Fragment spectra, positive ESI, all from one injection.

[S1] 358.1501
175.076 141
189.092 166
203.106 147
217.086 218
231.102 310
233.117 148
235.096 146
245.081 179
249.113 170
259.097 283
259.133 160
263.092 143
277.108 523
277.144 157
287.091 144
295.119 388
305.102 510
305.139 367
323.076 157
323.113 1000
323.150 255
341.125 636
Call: Likely formula C16H20O8 ([M+NH4]+, ion C16H24NO8+). Estimated probability 0.95. Eluted at 204 s.
Peak assignments: 175.076 = C11H11O2+ | 189.092 = C12H13O2+ | 203.106 = C13H15O2+ | 217.086 = C13H13O3+ | 231.102 = C14H15O3+ | 233.117 = C14H17O3+ | 235.096 = C13H15O4+ | 245.081 = C14H13O4+ | 249.113 = C14H17O4+ | 259.097 = C15H15O4+ (CH9NO4 lost) | 263.092 = C14H15O5+ (C2H9NO3 lost) | 277.108 = C15H17O5+ (CH7NO3 lost) | 287.091 = C16H15O5+ (H9NO3 lost) | 295.119 = C15H19O6+ (CH5NO2 lost) | 305.102 = C16H17O6+ (2 H2O + NH3 lost) | 323.113 = C16H19O7+ (H2O + NH3 lost) | 341.125 = C16H21O8+ (NH3 lost)

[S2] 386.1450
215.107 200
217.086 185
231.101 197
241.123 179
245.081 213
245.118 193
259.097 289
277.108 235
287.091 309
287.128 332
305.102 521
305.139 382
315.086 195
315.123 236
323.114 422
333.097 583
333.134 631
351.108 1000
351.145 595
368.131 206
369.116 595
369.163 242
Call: Likely formula C17H20O9 ([M+NH4]+, ion C17H24NO9+). Estimated probability 0.95. Eluted at 198 s.
Peak assignments: 215.107 = C14H15O2+ | 217.086 = C13H13O3+ | 231.101 = C14H15O3+ | 241.123 = C16H17O2+ | 245.081 = C14H13O4+ | 245.118 = C15H17O3+ | 259.097 = C15H15O4+ | 277.108 = C15H17O5+ | 287.091 = C16H15O5+ (CH9NO4 lost) | 305.102 = C16H17O6+ (CH7NO3 lost) | 315.086 = C17H15O6+ (H9NO3 lost) | 323.114 = C16H19O7+ (CH5NO2 lost) | 333.097 = C17H17O7+ (2 H2O + NH3 lost) | 351.108 = C17H19O8+ (H2O + NH3 lost)

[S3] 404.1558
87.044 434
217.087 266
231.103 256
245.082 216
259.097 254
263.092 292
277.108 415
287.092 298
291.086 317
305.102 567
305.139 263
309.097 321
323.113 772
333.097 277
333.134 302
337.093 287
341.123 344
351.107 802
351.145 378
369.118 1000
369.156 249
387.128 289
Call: Likely formula C17H22O10 ([M+NH4]+, ion C17H26NO10+). Estimated probability 0.92. Eluted at 202 s.
Peak assignments: 87.044 = C4H7O2+ | 217.087 = C13H13O3+ | 231.103 = C14H15O3+ | 245.082 = C14H13O4+ | 259.097 = C15H15O4+ | 263.092 = C14H15O5+ | 277.108 = C15H17O5+ | 287.092 = C16H15O5+ | 291.086 = C15H15O6+ | 305.102 = C16H17O6+ (CH9NO4 lost) | 309.097 = C15H17O7+ (C2H9NO3 lost) | 323.113 = C16H19O7+ (CH7NO3 lost) | 333.097 = C17H17O7+ (H9NO3 lost) | 337.093 = C16H17O8+ (CH9NO2 lost) | 341.123 = C16H21O8+ (CH5NO2 lost) | 351.107 = C17H19O8+ (2 H2O + NH3 lost) | 369.118 = C17H21O9+ (H2O + NH3 lost)

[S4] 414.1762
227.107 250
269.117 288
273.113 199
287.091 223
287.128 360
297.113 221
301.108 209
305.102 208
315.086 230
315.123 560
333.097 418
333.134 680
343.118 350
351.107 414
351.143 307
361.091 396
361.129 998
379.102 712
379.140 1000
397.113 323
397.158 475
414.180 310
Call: Likely formula C19H24O9 ([M+NH4]+, ion C19H28NO9+). Estimated probability 0.99. Eluted at 208 s.
Peak assignments: 227.107 = C15H15O2+ | 269.117 = C17H17O3+ | 273.113 = C16H17O4+ | 287.091 = C16H15O5+ | 287.128 = C17H19O4+ | 297.113 = C18H17O4+ | 301.108 = C17H17O5+ | 305.102 = C16H17O6+ | 315.086 = C17H15O6+ (C2H13NO3 lost) | 315.123 = C18H19O5+ (CH9NO4 lost) | 333.097 = C17H17O7+ (C2H11NO2 lost) | 333.134 = C18H21O6+ (CH7NO3 lost) | 343.118 = C19H19O6+ (H9NO3 lost) | 361.129 = C19H21O7+ (2 H2O + NH3 lost) | 379.140 = C19H23O8+ (H2O + NH3 lost) | 414.180 = C19H28NO9+ (precursor)

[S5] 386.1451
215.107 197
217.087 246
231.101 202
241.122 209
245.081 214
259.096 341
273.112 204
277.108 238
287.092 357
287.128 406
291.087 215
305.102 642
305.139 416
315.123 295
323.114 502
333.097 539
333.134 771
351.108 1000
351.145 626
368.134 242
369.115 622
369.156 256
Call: The ion is C17H24NO9+. Estimated probability 1.00. Eluted at 205 s.
Peak assignments: 215.107 = C14H15O2+ | 217.087 = C13H13O3+ | 231.101 = C14H15O3+ | 241.122 = C16H17O2+ | 245.081 = C14H13O4+ | 259.096 = C15H15O4+ | 273.112 = C16H17O4+ | 277.108 = C15H17O5+ | 287.092 = C16H15O5+ (CH9NO4 lost) | 291.087 = C15H15O6+ (C2H9NO3 lost) | 305.102 = C16H17O6+ (CH7NO3 lost) | 323.114 = C16H19O7+ (CH5NO2 lost) | 333.097 = C17H17O7+ (2 H2O + NH3 lost) | 351.108 = C17H19O8+ (H2O + NH3 lost) | 368.134 = C17H22NO8+ (H2O lost)

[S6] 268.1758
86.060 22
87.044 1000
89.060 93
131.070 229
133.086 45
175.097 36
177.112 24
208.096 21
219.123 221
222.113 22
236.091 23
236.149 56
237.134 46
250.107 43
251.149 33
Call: Likely formula C11H22O6 ([M+NH4]+, ion C11H26NO6+). Estimated probability 0.98. Eluted at 200 s.
Peak assignments: 87.044 = C4H7O2+ | 89.060 = C4H9O2+ | 131.070 = C6H11O3+ | 133.086 = C6H13O3+ | 219.123 = C10H19O5+ (CH7NO lost) | 236.149 = C10H22NO5+ (CH4O lost) | 237.134 = C10H21O6+ (CH5N lost)
Chance of each structure for C11H22O6 [M+NH4]+: methyl 3-[2-[2-(2-methoxyethoxy)ethoxy]ethoxy]propanoate, COCCOCCOCCOCCC(=O)OC, p=0.12 | other, p=0.88

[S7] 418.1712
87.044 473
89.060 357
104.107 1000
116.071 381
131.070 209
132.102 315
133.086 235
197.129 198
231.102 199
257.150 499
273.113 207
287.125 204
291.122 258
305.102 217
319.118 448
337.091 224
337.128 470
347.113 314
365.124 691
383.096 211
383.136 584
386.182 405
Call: The ion is C18H28NO10+. Estimated probability 0.95. Eluted at 209 s.
Peak assignments: 87.044 = C4H7O2+ | 89.060 = C4H9O2+ | 131.070 = C6H11O3+ | 133.086 = C6H13O3+ | 273.113 = C16H17O4+ | 291.122 = C16H19O5+ | 305.102 = C16H17O6+ | 319.118 = C17H19O6+ (CH9NO4 lost) | 337.091 = C16H17O8+ (C2H11NO2 lost) | 337.128 = C17H21O7+ (CH7NO3 lost) | 347.113 = C18H19O7+ (H9NO3 lost) | 365.124 = C18H21O8+ (2 H2O + NH3 lost)

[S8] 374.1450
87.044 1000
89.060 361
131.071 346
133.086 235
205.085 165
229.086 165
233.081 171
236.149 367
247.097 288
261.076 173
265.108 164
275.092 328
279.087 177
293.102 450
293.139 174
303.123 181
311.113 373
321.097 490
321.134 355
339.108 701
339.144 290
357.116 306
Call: The ion is C16H24NO9+. Estimated probability 0.99. Eluted at 200 s.
Peak assignments: 87.044 = C4H7O2+ | 89.060 = C4H9O2+ | 131.071 = C6H11O3+ | 133.086 = C6H13O3+ | 205.085 = C12H13O3+ | 229.086 = C14H13O3+ | 233.081 = C13H13O4+ | 247.097 = C14H15O4+ | 261.076 = C14H13O5+ | 265.108 = C14H17O5+ | 275.092 = C15H15O5+ (CH9NO4 lost) | 279.087 = C14H15O6+ (C2H9NO3 lost) | 293.102 = C15H17O6+ (CH7NO3 lost) | 311.113 = C15H19O7+ (CH5NO2 lost) | 321.097 = C16H17O7+ (2 H2O + NH3 lost) | 339.108 = C16H19O8+ (H2O + NH3 lost)

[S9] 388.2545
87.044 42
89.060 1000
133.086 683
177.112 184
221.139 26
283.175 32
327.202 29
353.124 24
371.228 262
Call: C16H34O9, seen as [M+NH4]+; assigned to Octaethylene glycol, OCCOCCOCCOCCOCCOCCOCCOCCO. Likely class: Organooxygen compounds. Estimated probability 0.91. Eluted at 201 s.
Peak assignments: 87.044 = C4H7O2+ | 89.060 = C4H9O2+ from *CCOCCO | 133.086 = C6H13O3+ from *CCOCCOCCO | 177.112 = C8H17O4+ from *CCOCCOCCOCCO | 371.228 = C16H35O9+ (NH3 lost)
Chance of each structure for C16H34O9 [M+NH4]+: Octaethylene glycol, OCCOCCOCCOCCOCCOCCOCCOCCO, p=0.91 | other, p=0.09

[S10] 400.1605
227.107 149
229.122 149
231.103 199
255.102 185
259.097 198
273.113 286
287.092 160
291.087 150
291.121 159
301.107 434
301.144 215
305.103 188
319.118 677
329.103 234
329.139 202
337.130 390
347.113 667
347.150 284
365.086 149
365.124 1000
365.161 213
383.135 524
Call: Likely formula C18H22O9 ([M+NH4]+, ion C18H26NO9+). Estimated probability 0.96. Eluted at 203 s.
Peak assignments: 227.107 = C15H15O2+ | 229.122 = C15H17O2+ | 231.103 = C14H15O3+ | 255.102 = C16H15O3+ | 259.097 = C15H15O4+ | 273.113 = C16H17O4+ | 287.092 = C16H15O5+ | 291.087 = C15H15O6+ | 301.107 = C17H17O5+ (CH9NO4 lost) | 305.103 = C16H17O6+ (C2H9NO3 lost) | 319.118 = C17H19O6+ (CH7NO3 lost) | 329.103 = C18H17O6+ (H9NO3 lost) | 337.130 = C17H21O7+ (CH5NO2 lost) | 347.113 = C18H19O7+ (2 H2O + NH3 lost) | 365.124 = C18H21O8+ (H2O + NH3 lost) | 383.135 = C18H23O9+ (NH3 lost)

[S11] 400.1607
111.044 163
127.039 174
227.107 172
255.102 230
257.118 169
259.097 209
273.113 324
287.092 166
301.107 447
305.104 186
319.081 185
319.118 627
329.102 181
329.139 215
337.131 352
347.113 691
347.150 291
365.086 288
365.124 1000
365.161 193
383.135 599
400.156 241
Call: Likely formula C18H22O9 ([M+NH4]+, ion C18H26NO9+). Estimated probability 0.96. Eluted at 197 s.
Peak assignments: 111.044 = C6H7O2+ | 127.039 = C6H7O3+ | 227.107 = C15H15O2+ | 255.102 = C16H15O3+ | 257.118 = C16H17O3+ | 259.097 = C15H15O4+ | 273.113 = C16H17O4+ | 287.092 = C16H15O5+ | 301.107 = C17H17O5+ (CH9NO4 lost) | 319.081 = C16H15O7+ (C2H11NO2 lost) | 319.118 = C17H19O6+ (CH7NO3 lost) | 329.102 = C18H17O6+ (H9NO3 lost) | 347.113 = C18H19O7+ (2 H2O + NH3 lost) | 365.124 = C18H21O8+ (H2O + NH3 lost) | 383.135 = C18H23O9+ (NH3 lost)

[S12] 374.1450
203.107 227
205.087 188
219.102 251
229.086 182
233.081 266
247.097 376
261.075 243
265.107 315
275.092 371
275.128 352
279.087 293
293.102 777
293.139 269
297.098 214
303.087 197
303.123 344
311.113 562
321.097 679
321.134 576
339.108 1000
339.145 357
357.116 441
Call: Likely formula C16H20O9 ([M+NH4]+, ion C16H24NO9+). Estimated probability 0.98. Eluted at 207 s.
Peak assignments: 203.107 = C13H15O2+ | 205.087 = C12H13O3+ | 219.102 = C13H15O3+ | 229.086 = C14H13O3+ | 233.081 = C13H13O4+ | 247.097 = C14H15O4+ | 261.075 = C14H13O5+ | 265.107 = C14H17O5+ | 275.092 = C15H15O5+ (CH9NO4 lost) | 279.087 = C14H15O6+ (C2H9NO3 lost) | 293.102 = C15H17O6+ (CH7NO3 lost) | 303.087 = C16H15O6+ (H9NO3 lost) | 311.113 = C15H19O7+ (CH5NO2 lost) | 321.097 = C16H17O7+ (2 H2O + NH3 lost) | 339.108 = C16H19O8+ (H2O + NH3 lost)

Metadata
Source given for the study: Ocean Environmental Samples
Acquired on: Q Exactive
Run details: method: Q Exactive
Project: 220420 EcoHABMBARI0421 EnvMetabOrbi
Repository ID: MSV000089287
